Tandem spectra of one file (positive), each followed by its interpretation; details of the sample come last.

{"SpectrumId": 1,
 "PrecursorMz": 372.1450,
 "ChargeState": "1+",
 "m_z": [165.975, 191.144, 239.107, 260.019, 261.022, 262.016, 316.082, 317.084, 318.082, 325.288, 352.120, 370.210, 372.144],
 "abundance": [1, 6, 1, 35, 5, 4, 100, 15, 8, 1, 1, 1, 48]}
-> C21H26NOS2+; most likely C21H25NOS2 as [M+H]+. No structure assigned. Likely class: Benzothiazoles. RT = 8.3 min.
Assigned peaks: 260.019 C13H10NOS2+; 316.082 C17H18NOS2+ (C4H8 lost); 372.144 C21H26NOS2+ precursor
Chance of each structure for C21H25NOS2 [M+H]+: CC(C)(C)c1cc(Sc2nc3ccccc3s2)cc(C(C)(C)C)c1O (in silico), p=19%; CC(C)(C)c1cc(Sc2nc3ccccc3s2)c(O)c(C(C)(C)C)c1 (in silico), p=4%; none of these, p=77%

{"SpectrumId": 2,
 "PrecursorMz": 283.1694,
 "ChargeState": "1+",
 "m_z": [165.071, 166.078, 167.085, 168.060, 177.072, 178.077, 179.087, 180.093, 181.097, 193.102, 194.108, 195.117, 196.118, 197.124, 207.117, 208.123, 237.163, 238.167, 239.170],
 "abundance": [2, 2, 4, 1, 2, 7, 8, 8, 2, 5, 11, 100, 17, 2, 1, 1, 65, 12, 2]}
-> Precursor ion composition C19H23O2+; no structure assigned. RT = 6.8 min.
Assigned peaks: 193.102 C15H13+ (C4H10O2 lost); 194.108 C15H14+•; 195.117 C15H15+ (C4H8O2 lost); 237.163 C18H21+ (CH2O2 lost)

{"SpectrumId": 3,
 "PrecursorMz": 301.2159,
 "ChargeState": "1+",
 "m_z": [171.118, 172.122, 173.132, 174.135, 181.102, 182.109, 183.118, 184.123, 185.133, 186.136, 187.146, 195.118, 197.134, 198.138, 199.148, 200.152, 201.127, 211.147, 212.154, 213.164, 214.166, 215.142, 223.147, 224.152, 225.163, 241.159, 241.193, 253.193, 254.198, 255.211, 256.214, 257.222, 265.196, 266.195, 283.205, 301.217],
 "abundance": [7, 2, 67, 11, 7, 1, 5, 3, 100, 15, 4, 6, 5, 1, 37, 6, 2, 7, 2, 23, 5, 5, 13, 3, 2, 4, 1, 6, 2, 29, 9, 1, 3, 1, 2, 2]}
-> C20H29O2+; most likely C20H28O2 as [M+H]+. No structure assigned. RT = 7.2 min.
Assigned peaks: 171.118 C13H15+; 173.132 C13H17+; 185.133 C14H17+; 199.148 C15H19+; 213.164 C16H21+ (C4H8O2 lost); 215.142 C15H19O+ (C5H10O lost); 223.147 C17H19+ (C3H10O2 lost); 255.211 C19H27+ (CH2O2 lost); 301.217 C20H29O2+ precursor
Chance of each structure for C20H28O2 [M+H]+: dehydroabietic acid, CC(C)c1ccc2c(c1)CCC1C(C)(C(=O)O)CCCC21C, p=12%; CC(C)c1ccc2c(c1)CC(O)C1C(C)(C=O)CCCC21C, p=4%; CC(C)c1ccc2c(c1)CCC1C2(C)CCC(O)C1(C)C=O, p=4%; none of these, p=80%

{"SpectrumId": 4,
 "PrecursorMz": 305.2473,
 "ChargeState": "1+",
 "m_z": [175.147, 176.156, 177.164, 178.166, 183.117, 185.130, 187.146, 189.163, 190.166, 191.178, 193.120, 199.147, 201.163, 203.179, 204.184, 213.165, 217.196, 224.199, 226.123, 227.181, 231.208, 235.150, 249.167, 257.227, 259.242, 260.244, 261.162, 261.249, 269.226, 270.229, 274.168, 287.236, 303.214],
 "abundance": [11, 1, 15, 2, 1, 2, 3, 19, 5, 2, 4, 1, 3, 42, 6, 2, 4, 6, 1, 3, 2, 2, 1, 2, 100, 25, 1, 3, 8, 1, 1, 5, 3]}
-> Composition C20H33O2+; not identified further. RT = 8.2 min.
Assigned peaks: 175.147 C13H19+; 177.164 C13H21+; 189.163 C14H21+; 203.179 C15H23+; 259.242 C19H31+ (CH2O2 lost); 269.226 C20H29+ (2 H2O lost); 287.236 C20H31O+ (H2O lost)

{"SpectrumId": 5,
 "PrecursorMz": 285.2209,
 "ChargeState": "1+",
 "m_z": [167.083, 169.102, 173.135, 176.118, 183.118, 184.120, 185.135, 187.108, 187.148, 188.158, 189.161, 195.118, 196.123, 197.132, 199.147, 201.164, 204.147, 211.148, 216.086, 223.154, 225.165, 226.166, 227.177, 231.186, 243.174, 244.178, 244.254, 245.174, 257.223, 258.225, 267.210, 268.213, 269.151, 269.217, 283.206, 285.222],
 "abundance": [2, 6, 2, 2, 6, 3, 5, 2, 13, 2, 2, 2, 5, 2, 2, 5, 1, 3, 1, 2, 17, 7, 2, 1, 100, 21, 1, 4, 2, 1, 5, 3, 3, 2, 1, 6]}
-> Composition C20H29O+; not identified further. RT = 7.8 min.
Assigned peaks: 169.102 C13H13+; 187.148 C14H19+ (C6H10O lost); 201.164 C15H21+ (C5H8O lost); 243.174 C17H23O+ (C3H6 lost); 267.210 C20H27+ (H2O lost); 285.222 C20H29O+ precursor

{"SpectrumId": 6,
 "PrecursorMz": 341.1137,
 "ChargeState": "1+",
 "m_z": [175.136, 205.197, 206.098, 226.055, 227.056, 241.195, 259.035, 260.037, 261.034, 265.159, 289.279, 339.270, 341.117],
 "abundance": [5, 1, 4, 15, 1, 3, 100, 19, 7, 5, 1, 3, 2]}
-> C19H21N2S2+; most likely C19H20N2S2 as [M+H]+. No structure assigned. Likely class: Benzothiazoles. RT = 8.2 min.
Assigned peaks: 226.055 C13H10N2S+•; 259.035 C13H11N2S2+ (C6H10 lost); 341.117 C19H21N2S2+ precursor

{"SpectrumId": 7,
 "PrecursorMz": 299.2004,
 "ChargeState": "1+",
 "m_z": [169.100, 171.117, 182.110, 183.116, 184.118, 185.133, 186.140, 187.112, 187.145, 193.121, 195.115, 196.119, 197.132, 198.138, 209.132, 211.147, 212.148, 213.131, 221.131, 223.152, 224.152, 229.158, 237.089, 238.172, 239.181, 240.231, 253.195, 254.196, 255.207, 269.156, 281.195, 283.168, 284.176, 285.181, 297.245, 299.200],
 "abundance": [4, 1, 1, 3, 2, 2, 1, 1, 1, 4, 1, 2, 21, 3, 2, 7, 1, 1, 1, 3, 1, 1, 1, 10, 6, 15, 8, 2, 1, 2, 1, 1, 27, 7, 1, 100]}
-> Composition C20H27O2+; not identified further. RT = 5.5 min.
Assigned peaks: 169.100 C13H13+; 183.116 C14H15+; 185.133 C14H17+; 193.121 C12H17O2+; 197.132 C15H17+; 209.132 C16H17+ (C4H10O2 lost); 211.147 C16H19+ (C4H8O2 lost); 238.172 C18H22+•; 253.195 C19H25+ (CH2O2 lost); 283.168 C19H23O2+ (CH4 lost); 284.176 C19H24O2+•; 299.200 C20H27O2+ precursor

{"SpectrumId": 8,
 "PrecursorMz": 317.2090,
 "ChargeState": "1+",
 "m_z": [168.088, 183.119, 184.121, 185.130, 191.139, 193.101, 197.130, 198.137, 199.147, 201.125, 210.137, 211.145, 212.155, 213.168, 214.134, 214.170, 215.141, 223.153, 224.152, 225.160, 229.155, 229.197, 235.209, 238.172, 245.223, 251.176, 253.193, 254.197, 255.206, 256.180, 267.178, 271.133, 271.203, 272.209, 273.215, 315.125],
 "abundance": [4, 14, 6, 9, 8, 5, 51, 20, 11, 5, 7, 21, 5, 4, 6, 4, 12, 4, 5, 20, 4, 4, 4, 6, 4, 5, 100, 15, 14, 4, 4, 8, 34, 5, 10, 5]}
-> Composition C18H30NaO3+; not identified further. RT = 6.3 min.
Assigned peaks: 201.125 C12H18NaO+; 215.141 C13H20NaO+; 271.203 C17H28NaO+ (CH2O2 lost)

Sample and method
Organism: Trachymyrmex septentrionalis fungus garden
Instrument: maXis
Study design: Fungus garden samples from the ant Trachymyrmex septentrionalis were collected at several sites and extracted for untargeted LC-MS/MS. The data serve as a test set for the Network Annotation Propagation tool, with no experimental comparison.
Material: fungus garden
Method: C18 reversed phase, ESI, maXis Q-TOF
Extract: dichloromethane/methanol
Project: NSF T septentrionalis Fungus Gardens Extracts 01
